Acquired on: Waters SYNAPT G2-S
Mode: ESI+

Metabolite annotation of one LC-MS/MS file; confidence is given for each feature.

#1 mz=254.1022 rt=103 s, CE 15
> 70 %: 126.0554 [C6H8NO2+]
10–30 %: 164.0708 [C9H10NO2+ loss of C3H6O3] 192.1014 [C11H14NO2+ loss of CH2O3] 210.1117 [C11H16NO3+ loss of CO2]
≤ 10 %: 108.0453 [C6H6NO+] 110.0604 125.0471 127.0588 136.1119 149.0460 150.0562 150.1037 163.0621 164.1072 [C10H14NO+ loss of C2H2O4] 168.1027 [C9H14NO2+ loss of C3H2O3] 193.1058 211.1157 254.1006 [C12H16NO5+ precursor]
Call: Tentative composition C12H16NO5+.

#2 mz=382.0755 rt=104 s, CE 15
> 70 %: 160.0394 [C9H6NO2+] 206.0448 [C10H8NO4+]
30–70 %: 132.0448 [C8H6NO+]
10–30 %: 161.0426 178.0498 [C9H8NO3+] 188.0342 [C10H6NO3+]
≤ 10 %: 77.0393 104.0498 133.0482 179.0529 189.0374 207.0481
Call: Likely formula C16H15NO10 ([M+H]+, ion C16H16NO10+).

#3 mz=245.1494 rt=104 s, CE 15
> 70 %: 86.0603 [C4H8NO+] 132.0651 [C5H10NO3+]
10–30 %: 68.0493 [C4H6N+] 86.0971 [C5H12N+] 107.0497 [C7H7O+] 133.0686 138.0920 [C8H12NO+] 184.0983 [C9H14NO3+ loss of C2H7NO]
≤ 10 %: 88.0398 [C3H6NO2+] 93.0692 [C7H9+] 103.0547 [C8H7+] 116.0175 118.0327 122.0692 126.0369 130.0518 131.0471 184.0842
Call: Likely formula C11H20N2O4 ([M+H]+, ion C11H21N2O4+). Class: Carboxylic acids and derivatives.
Possible structures for C11H20N2O4 [M+H]+ (probability): CC(C)CC(N)C(=O)N1CC(O)CC1C(=O)O, p=20%; isoleucyl-hydroxyproline, CCC(C)C(N)C(=O)N1CC(O)CC1C(=O)O, p=18%; other, p=62%

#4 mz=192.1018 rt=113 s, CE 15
> 70 %: 192.1015 [C11H14NO2+ precursor]
30–70 %: 96.0447 [C5H6NO+ loss of C6H8O] 164.0713 [C9H10NO2+ loss of C2H4]
10–30 %: 94.0656 [C6H8N+ loss of C5H6O2] 107.0502 [C7H7O+ loss of C4H7NO] 112.0446 117.0582 120.0794 [C8H10N+ loss of C3H4O2] 126.0534 133.0513 146.0614 [C9H8NO+ loss of C2H6O] 149.0718 149.1073 150.0926 [C9H12NO+ loss of C2H2O]
≤ 10 %: 134.0624 138.0540 [C7H8NO2+ loss of C4H6] 146.0979 [C10H12N+ loss of CH2O2] 165.1013
Call: Composition C11H14NO2+; not identified further.

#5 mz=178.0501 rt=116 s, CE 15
> 70 %: 132.0448 [C8H6NO+ loss of CH2O2] 178.0498 [C9H8NO3+ precursor]
10–30 %: 77.0391 [C6H5+] 110.0602 160.0395 [C9H6NO2+ loss of H2O]
≤ 10 %: 65.0392 80.0496 92.0499 93.0338 104.0498 [C7H6N+ loss of C2H2O3] 105.0344 [C7H5O+ loss of C2H3NO2] 108.0449 133.0481 136.0395 [C7H6NO2+ loss of C2H2O] 161.0429
Call: Composition C9H8NO3+; not identified further. Class: Quinolines and derivatives.

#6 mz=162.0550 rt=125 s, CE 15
> 70 %: 116.0500 [C8H6N+ loss of CH2O2]
30–70 %: 144.0447 [C9H6NO+ loss of H2O] 162.0548 [C9H8NO2+ precursor]
10–30 %: 89.0393 [C7H5+ loss of C2H3NO2]
≤ 10 %: 90.0336 90.0424 99.0235 100.0191 117.0534 126.0349 145.0484
Call: Likely formula C9H7NO2 ([M+H]+, ion C9H8NO2+). Class: Quinolines and derivatives.

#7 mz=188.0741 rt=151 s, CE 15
> 70 %: 142.0690 [C7H12NS+ loss of CH2O2]
30–70 %: 112.0216 [C5H6NS+ loss of C3H8O2]
10–30 %: 86.0066 [C3H4NS+] 100.0221 [C4H6NS+ loss of C4H8O2] 113.0300 114.0376 [C5H8NS+ loss of C3H6O2] 188.0742 [C8H14NO2S+ precursor]
≤ 10 %: 58.9955 [C2H3S+] 84.0815 [C5H10N+] 86.9904 91.0547 96.0803 [C6H10N+ loss of C2H4O2S] 105.0008 108.0806 [C7H10N+ loss of CH4O2S] 115.0545 116.0532 143.0715 144.0651
Call: Likely formula C8H13NO2S ([M+H]+, ion C8H14NO2S+).
Possible structures for C8H13NO2S [M+H]+ (probability): 2-butan-2-yl-4,5-dihydro-1,3-thiazole-4-carboxylic acid, CCC(C)C1=NC(C(=O)O)CS1, p=45%; CCCCC1=NC(C(=O)O)CS1 (in silico), p=5%; CCC1(C)C=NC(C(=O)O)CS1 (in silico), p=3%; other, p=47%

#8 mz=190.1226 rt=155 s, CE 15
> 70 %: 160.0758 [C10H10NO+ loss of C2H6]
30–70 %: 146.0600 [C9H8NO+ loss of C3H8] 148.0757 [C9H10NO+ loss of C3H6] 174.0911 [C11H12NO+ loss of CH4] 190.1228 [C12H16NO+ precursor]
10–30 %: 115.0546 [C9H7+ loss of C3H9NO] 128.0625 129.0704 [C10H9+ loss of C2H7NO] 133.0522 134.0606 [C8H8NO+ loss of C4H8] 158.0729 161.0836 175.0987
≤ 10 %: 130.0652 [C9H8N+ loss of C3H8O] 130.0779 132.0801 [C9H10N+ loss of C3H6O] 147.0680 162.0882
Call: Likely formula C12H15NO ([M+H]+, ion C12H16NO+).

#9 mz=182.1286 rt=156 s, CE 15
> 70 %: 124.0510 [C5H6N3O+ loss of C4H10] 139.0744
30–70 %: 182.1291 [C9H16N3O+ precursor]
10–30 %: 126.0665 [C5H8N3O+ loss of C4H8] 138.0664 [C6H8N3O+ loss of C3H8] 140.0820 [C6H10N3O+ loss of C3H6]
≤ 10 %: 69.0578 82.0292 96.0566 112.0883 112.1130 125.0534 125.0590 140.0762 152.0819 [C7H10N3O+ loss of C2H6] 153.0900 154.1228 154.1348
Call: Likely formula C9H15N3O ([M+H]+, ion C9H16N3O+).

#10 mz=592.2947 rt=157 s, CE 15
> 70 %: 592.2949 [C28H42N5O9+ precursor]
30–70 %: 70.0656 [C4H8N+] 120.0813 [C8H10N+]
10–30 %: 86.0970 [C5H12N+] 183.1490 [C10H19N2O+] 211.1436 [C11H19N2O2+] 217.1335 [C13H17N2O+] 235.0927 [C8H15N2O6+] 245.1280 [C14H17N2O2+] 445.2294
≤ 10 %: 148.0602 [C5H10NO4+] 184.1519 217.0813 [C8H13N2O5+] 298.1754 [C14H24N3O4+] 358.2108 427.2178 [C19H31N4O7+] 445.2438 446.2291 [C23H32N3O6+]
Call: Likely formula C28H41N5O9 ([M+H]+, ion C28H42N5O9+). Class: Polypeptides.

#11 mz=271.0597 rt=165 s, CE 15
> 70 %: 123.0444 [C7H7O2+]
30–70 %: 95.0499 107.0495 [C7H7O+] 153.0187 [C7H5O4+] 179.0337 [C9H7O4+ loss of C6H4O] 225.0545 [C14H9O3+ loss of CH2O2] 227.0701 [C14H11O3+ loss of CO2]
10–30 %: 77.0391 [C6H5+] 151.0393 [C8H7O3+] 152.0625 181.0647 [C13H9O+ loss of C2H2O4] 255.0653 271.0594 [C15H11O5+ precursor]
≤ 10 %: 115.0543 [C9H7+] 153.0690 [C12H9+] 197.0598 [C13H9O2+ loss of C2H2O3] 199.0752 [C13H11O2+ loss of C2O3] 226.0584
Call: Composition C15H11O5+; not identified further.

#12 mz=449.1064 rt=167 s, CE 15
> 70 %: 273.0754 [C15H13O5+]
10–30 %: 107.0501 [C7H7O+] 123.0446 [C7H7O2+] 151.0394 [C8H7O3+] 179.0341 [C9H7O4+] 227.0700 [C14H11O3+] 255.0647 [C15H11O4+] 274.0786
≤ 10 %: 77.0395 95.0493 [C6H7O+] 124.0482 153.0189 [C7H5O4+] 167.0354 180.0378 225.0541 245.0797 256.0688 273.1637
Call: Composition C21H21O11+; not identified further.

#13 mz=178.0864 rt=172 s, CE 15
> 70 %: 132.0820 [C9H10N+ loss of CH2O2]
30–70 %: 117.0579
10–30 %: 130.0652 [C9H8N+ loss of CH4O2] 133.0861
≤ 10 %: 77.0400 [C6H5+] 80.0491 103.0535 105.0708 [C8H9+ loss of C2H3NO2] 106.0649 115.0578 116.0545 118.0645 [C8H8N+ loss of C2H4O2] 131.0730 131.0858 133.0786 133.0908 134.0937 145.0650
Call: Likely formula C10H11NO2 ([M+H]+, ion C10H12NO2+).
Possible structures for C10H11NO2 [M+H]+ (probability): 1,2,3,4-tetrahydroquinoline-2-carboxylic acid, O=C(O)C1CCc2ccccc2N1, p=44%; 1,2,3,4-tetrahydroquinolin-2-yl formate, O=COC1CCc2ccccc2N1, p=4%; other, p=52%

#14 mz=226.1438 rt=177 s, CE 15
> 70 %: 109.1017 [C8H13+]
30–70 %: 81.0704 [C6H9+]
10–30 %: 67.0550 [C5H7+] 79.0551 [C6H7+] 91.0548 [C7H7+] 107.0862 [C8H11+] 110.1050 123.1176 [C9H15+]
≤ 10 %: 69.0701 82.0744 95.0854 [C7H11+] 105.0703 [C8H9+] 109.0646 [C7H9O+] 121.1024 124.0754 [C7H10NO+] 124.1206 151.1137 180.1387 [C11H18NO+ loss of CH2O2]
Call: Composition C12H20NO3+; not identified further.

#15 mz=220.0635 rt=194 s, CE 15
> 70 %: 101.0423 [C5H9S+] 174.0582 [C7H12NO2S+ loss of CH2O2]
30–70 %: 83.0733 100.0759 [C5H10NO+] 146.0635 [C6H12NOS+ loss of C2H2O3] 220.0634 [C8H14NO4S+ precursor]
10–30 %: 58.9957 [C2H3S+] 67.0541 [C5H7+] 68.0506 [C4H6N+] 71.9907 [C2H2NS+] 82.0660 [C5H8N+] 84.0815 [C5H10N+] 103.0376 [C4H7O3+] 105.0698 [C8H9+] 176.0552
≤ 10 %: 87.0071 [C3H3O3+] 114.0378 [C5H8NS+] 202.0549 [C8H12NO3S+ loss of H2O]
Call: Likely formula C8H13NO4S ([M+H]+, ion C8H14NO4S+).

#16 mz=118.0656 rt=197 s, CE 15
> 70 %: 91.0547 [C7H7+ loss of HCN] 118.0645
10–30 %: 92.0572
≤ 10 %: 56.9754 65.0396 [C5H5+ loss of C3H3N] 76.9480 92.0612 103.0540 105.0572 105.0719 116.0585
Call: Composition C8H8N+; not identified further.

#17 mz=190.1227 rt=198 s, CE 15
> 70 %: 160.0759 [C10H10NO+ loss of C2H6]
30–70 %: 174.0914 [C11H12NO+ loss of CH4] 190.1221 [C12H16NO+ precursor]
10–30 %: 120.0816 [C8H10N+ loss of C4H6O] 133.0531 134.0598 [C8H8NO+ loss of C4H8] 146.0601 [C9H8NO+ loss of C3H8] 147.0688 147.0924 148.0766 [C9H10NO+ loss of C3H6] 161.0818 175.0984
≤ 10 %: 105.0698 [C8H9+ loss of C4H7NO] 118.0632 130.0651 [C9H8N+ loss of C3H8O] 132.0833 134.0841 149.1054
Call: Likely formula C12H15NO ([M+H]+, ion C12H16NO+).

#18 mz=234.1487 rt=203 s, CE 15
> 70 %: 148.0769 [C9H10NO+ loss of C5H10O] 188.1057 [C12H14NO+ loss of C2H6O] 216.1369 [C14H18NO+ loss of H2O]
30–70 %: 91.0533 [C7H7+] 108.0455 [C6H6NO+] 122.0598 [C7H8NO+] 133.0531 134.0600 [C8H8NO+] 146.0599 [C9H8NO+ loss of C5H12O] 147.0675 164.1069 [C10H14NO+ loss of C4H6O] 173.0832 188.1113 192.1389 [C12H18NO+ loss of C2H2O] 234.1482 [C14H20NO2+ precursor]
10–30 %: 150.0915 [C9H12NO+ loss of C5H8O] 176.0721 [C10H10NO2+ loss of C4H10] 201.1163
Call: Composition C14H20NO2+; not identified further.

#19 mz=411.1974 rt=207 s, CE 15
> 70 %: 235.1668 [C13H24NaO2+]
30–70 %: 411.1977 [C19H32NaO8+ precursor]
10–30 %: 121.1013 [C9H13+] 201.1149 216.1385 236.1699
≤ 10 %: 91.0547 93.0699 95.0859 105.0702 [C8H9+] 107.0860 [C8H11+] 135.1167 173.0831 177.1641 [C13H21+] 188.1057 199.0211 [C6H8NaO6+] 217.0318 [C6H10NaO7+] 217.1410
Call: Likely formula C19H32O8 ([M+Na]+, ion C19H32NaO8+).

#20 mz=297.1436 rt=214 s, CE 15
> 70 %: 192.1018 [C11H14NO2+]
30–70 %: 150.0915 [C9H12NO+]
10–30 %: 84.0814 [C5H10N+] 122.0602 [C7H8NO+] 164.0709 [C9H10NO2+] 168.1020 [C9H14NO2+] 193.1054 213.1226 [C10H17N2O3+ loss of C4H4O2] 255.1335 [C12H19N2O4+ loss of C2H2O]
≤ 10 %: 120.0448 [C7H6NO+] 130.0867 [C6H12NO2+] 138.0548 151.0949 152.1073 174.0919 [C11H12NO+] 195.1125 [C10H15N2O2+] 237.1221 256.1370
Call: Likely formula C14H20N2O5 ([M+H]+, ion C14H21N2O5+). Class: Carboxylic acids and derivatives.

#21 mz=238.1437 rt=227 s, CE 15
> 70 %: 121.1014 [C9H13+]
30–70 %: 91.0549 [C7H7+] 93.0707 [C7H9+] 105.0704 [C8H9+] 107.0857 [C8H11+] 119.0855 [C9H11+] 135.1174 [C10H15+]
10–30 %: 77.0395 [C6H5+] 79.0557 [C6H7+] 103.0554 [C8H7+] 115.0546 [C9H7+] 134.0962 [C9H12N+] 145.0997 163.1129 [C11H15O+ loss of C2H5NO2]
≤ 10 %: 81.0707 [C6H9+] 110.0607 [C6H8NO+] 122.1052 156.0645 [C7H10NO3+ loss of C6H10]
Call: Composition C13H20NO3+; not identified further. Class: Carboxylic acids and derivatives.

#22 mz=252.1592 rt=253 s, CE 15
> 70 %: 91.0548 [C7H7+] 93.0706 [C7H9+] 105.0705 [C8H9+] 135.1173 [C10H15+]
30–70 %: 79.0553 [C6H7+] 107.0863 [C8H11+] 133.1021 [C10H13+] 149.1324 [C11H17+] 177.1282 [C12H17O+ loss of C2H5NO2]
10–30 %: 77.0383 [C6H5+] 81.0706 [C6H9+] 94.0740 95.0860 [C7H11+] 119.0854 [C9H11+] 121.1014 [C9H13+] 131.0848 [C10H11+] 206.1514
≤ 10 %: 115.0546 [C9H7+]
Call: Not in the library, but it fragments like 3a-hydroxy-3,5a,9-trimethyl-2H,3H,3aH,4H,5H,5aH,6H,7H,8H,9bH-naphtho[1,2-b]furan-2-one (CC1=C2C3OC(=O)C(C)C3(O)CCC2(C)CCC1) offset by +0.9952 = +N -CH. Ion C14H22NO3+, neutral C14H21NO3. Treat the relationship as a lead only.

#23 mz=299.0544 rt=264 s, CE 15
> 70 %: 299.0545 [C16H11O6+ precursor]
30–70 %: 181.0136 [C8H5O5+]
10–30 %: 145.0284 [C9H5O2+] 243.0654 [C14H11O4+ loss of C2O2]
≤ 10 %: 91.0551 123.0082 127.0524 139.0557 [C11H7+] 167.0499 [C12H7O+] 169.0651 [C12H9O+] 182.0151 185.0603 [C12H9O2+] 195.0438 [C13H7O2+] 223.0395 241.0493 [C14H9O4+ loss of C2H2O2] 269.0420 271.0604 [C15H11O5+ loss of CO] 281.0431 [C16H9O5+ loss of H2O]
Call: Composition C16H11O6+; not identified further.

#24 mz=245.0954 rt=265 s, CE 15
> 70 %: 116.0169 [C4H6NOS+]
30–70 %: 142.0694 [C7H12NS+]
10–30 %: 58.9956 [C2H3S+] 86.0059 [C3H4NS+] 86.9901 [C3H3OS+] 88.0219 [C3H6NS+] 112.0225 [C5H6NS+] 117.0200 118.0133 144.0110 [C5H6NO2S+] 162.0209 [C5H8NO3S+ loss of C5H9N] 245.0942 [C10H17N2O3S+ precursor]
≤ 10 %: 73.0106 [C3H5S+] 87.9956 105.0695 [C8H9+] 113.0288 143.0735 199.1076
Call: Tentative composition C10H17N2O3S+.
Possible structures for C10H16N2O3S [M+H]+ (probability): CCC(C)C1=NC(C(=O)NCC(=O)O)CS1 (in silico), p=12%; other, p=88%

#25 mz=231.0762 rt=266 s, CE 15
> 70 %: 128.0501 [C9H6N+]
10–30 %: 129.0541
≤ 10 %: 91.0546 [C7H7+] 101.0380 101.0419 112.0181 115.0533 129.0778 132.9025 146.0598 [C9H8NO+ loss of C3H3NO2] 147.9149 149.0972 156.0440 [C10H6NO+ loss of C2H5NO2] 159.0433 185.0731 188.1061 202.0843 231.0743 [C12H11N2O3+ precursor]
Call: Likely formula C12H10N2O3 ([M+H]+, ion C12H11N2O3+).
Possible structures for C12H10N2O3 [M+H]+ (probability): 2-(quinoline-2-carbonylamino)acetic acid, O=C(O)CNC(=O)c1ccc2ccccc2n1, p=29%; other, p=71%

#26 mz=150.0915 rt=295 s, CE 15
> 70 %: 92.0507 [C6H6N+ loss of C3H6O] 106.0664 [C7H8N+ loss of C2H4O] 150.0906 [C9H12NO+ precursor]
30–70 %: 107.0491 [C7H7O+ loss of C2H5N] 111.0813 [C7H11O+ loss of C2HN]
10–30 %: 80.0245 80.0507 [C5H6N+ loss of C4H6O] 93.0706 [C7H9+ loss of C2H3NO] 97.0649 [C6H9O+ loss of C3H3N] 107.0676 132.0794 [C9H10N+ loss of H2O] 137.0777
Call: Composition C9H12NO+; not identified further.

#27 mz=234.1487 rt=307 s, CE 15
> 70 %: 148.0763 [C9H10NO+ loss of C5H10O] 173.0831 188.1074 [C12H14NO+ loss of C2H6O]
30–70 %: 122.0598 [C7H8NO+] 144.0802 [C10H10N+ loss of C4H10O2] 146.0597 [C9H8NO+ loss of C5H12O] 147.0678 160.0765 [C10H10NO+ loss of C4H10O] 162.0921 [C10H12NO+ loss of C4H8O] 192.1383 [C12H18NO+ loss of C2H2O] 216.1373 [C14H18NO+ loss of H2O] 234.1504 [C14H20NO2+ precursor]
10–30 %: 109.0523 133.0526 145.0890 172.0734 176.1081 [C11H14NO+ loss of C3H6O] 201.1147
Call: Composition C14H20NO2+; not identified further.

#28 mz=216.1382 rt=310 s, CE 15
> 70 %: 144.0812 [C10H10N+ loss of C4H8O] 173.0830 201.1147
30–70 %: 145.0882 172.0756 [C11H10NO+ loss of C3H8] 186.0912 [C12H12NO+ loss of C2H6]
10–30 %: 143.0731 156.0805 [C11H10N+ loss of C3H8O] 157.0887 158.0957 [C11H12N+ loss of C3H6O] 188.1076 [C12H14NO+ loss of C2H4] 202.1186 216.1375 [C14H18NO+ precursor]
≤ 10 %: 130.0652 [C9H8N+ loss of C5H10O] 146.0609 [C9H8NO+ loss of C5H10] 146.0918 174.0849 187.0978
Call: Composition C14H18NO+; not identified further. Possibly an in-source product of 27.

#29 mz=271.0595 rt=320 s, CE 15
> 70 %: 271.0585 [C15H11O5+ precursor]
10–30 %: 215.0706 [C13H11O3+ loss of C2O2] 243.0630 [C14H11O4+ loss of CO]
≤ 10 %: 91.0546 [C7H7+] 103.0566 115.0558 117.0712 119.0513 131.0493 [C9H7O+] 141.0688 [C11H9+] 145.0277 [C9H5O2+] 153.0180 [C7H5O4+] 159.0426 169.0633 [C12H9O+] 197.0592 [C13H9O2+ loss of C2H2O3] 201.0558 [C12H9O3+ loss of C3H2O2] 215.0783 253.0521 [C15H9O4+ loss of H2O]
Call: Composition C15H11O5+; not identified further.
